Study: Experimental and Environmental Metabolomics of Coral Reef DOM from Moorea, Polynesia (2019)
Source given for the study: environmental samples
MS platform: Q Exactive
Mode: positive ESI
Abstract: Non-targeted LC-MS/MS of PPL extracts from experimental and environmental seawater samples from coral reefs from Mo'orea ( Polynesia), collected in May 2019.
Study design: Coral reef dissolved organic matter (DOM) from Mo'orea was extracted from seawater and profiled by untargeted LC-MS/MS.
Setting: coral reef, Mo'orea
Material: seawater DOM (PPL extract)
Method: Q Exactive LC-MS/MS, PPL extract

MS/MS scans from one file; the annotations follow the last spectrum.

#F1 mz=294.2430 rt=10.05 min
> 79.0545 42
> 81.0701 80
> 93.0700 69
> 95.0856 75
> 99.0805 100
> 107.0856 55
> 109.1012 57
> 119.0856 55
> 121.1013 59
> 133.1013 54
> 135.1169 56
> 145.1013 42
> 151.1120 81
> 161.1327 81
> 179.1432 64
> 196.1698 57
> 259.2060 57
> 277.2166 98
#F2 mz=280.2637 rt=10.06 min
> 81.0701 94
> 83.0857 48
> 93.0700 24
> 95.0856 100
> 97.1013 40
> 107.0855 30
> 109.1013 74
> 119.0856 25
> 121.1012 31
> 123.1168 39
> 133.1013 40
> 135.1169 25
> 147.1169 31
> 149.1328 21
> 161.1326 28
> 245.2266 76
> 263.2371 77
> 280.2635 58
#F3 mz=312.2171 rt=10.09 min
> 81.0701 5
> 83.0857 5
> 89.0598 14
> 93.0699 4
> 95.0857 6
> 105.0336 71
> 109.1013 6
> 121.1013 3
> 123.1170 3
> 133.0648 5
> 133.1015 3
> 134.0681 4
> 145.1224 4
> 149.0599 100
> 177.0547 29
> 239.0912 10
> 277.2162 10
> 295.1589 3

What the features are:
F1 (294.2430): Ion formula C18H32NO2+; adduct and structure open.
Peak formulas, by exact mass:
  277.2166 C18H29O2+ (NH3 lost)
  259.2060 C18H27O+ (H2O + NH3 lost)
  196.1698 C12H22NO+ (C6H10O lost)
  179.1432 C12H19O+ (C6H13NO lost)
  161.1327 C12H17+ (C6H15NO2 lost)
  151.1120 C10H15O+ (C8H17NO lost)
  145.1013 C11H13+ (C7H19NO2 lost)
  135.1169 C10H15+ (C8H17NO2 lost)
  133.1013 C10H13+ (C8H19NO2 lost)
  121.1013 C9H13+ (C9H19NO2 lost)
  119.0856 C9H11+ (C9H21NO2 lost)
  109.1012 C8H13+ (C10H19NO2 lost)
  107.0856 C8H11+ (C10H21NO2 lost)
  99.0805 C6H11O+ (C12H21NO lost)
  95.0856 C7H11+ (C11H21NO2 lost)
  93.0700 C7H9+
  81.0701 C6H9+
  79.0545 C6H7+
F2 (280.2637): Ion formula C18H34NO+; adduct and structure open. Likely class: Fatty Acyls.
Peak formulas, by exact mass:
  280.2635 precursor
  263.2371 C18H31O+ (NH3 lost)
  245.2266 C18H29+ (H2O + NH3 lost)
  149.1328 C11H17+ (C7H17NO lost)
  147.1169 C11H15+ (C7H19NO lost)
  135.1169 C10H15+ (C8H19NO lost)
  133.1013 C10H13+ (C8H21NO lost)
  123.1168 C9H15+ (C9H19NO lost)
  121.1012 C9H13+ (C9H21NO lost)
  119.0856 C9H11+ (C9H23NO lost)
  109.1013 C8H13+ (C10H21NO lost)
  107.0855 C8H11+ (C10H23NO lost)
  97.1013 C7H13+ (C11H21NO lost)
  95.0856 C7H11+ (C11H23NO lost)
  93.0700 C7H9+ (C11H25NO lost)
  83.0857 C6H11+ (C12H23NO lost)
  81.0701 C6H9+ (C12H25NO lost)
F3 (312.2171): Ion C17H30NO4+, likely [M+NH4]+ of C17H26O4; structure open.
Peak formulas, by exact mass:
  149.0599 C9H9O2+ (C8H21NO2 lost)
  145.1224 C8H17O2+ (C9H13NO2 lost)
  133.0648 C9H9O+ (C8H21NO3 lost)
  109.1013 C8H13+
  105.0336 C7H5O+
  95.0857 C7H11+
  83.0857 C6H11+
  81.0701 C6H9+
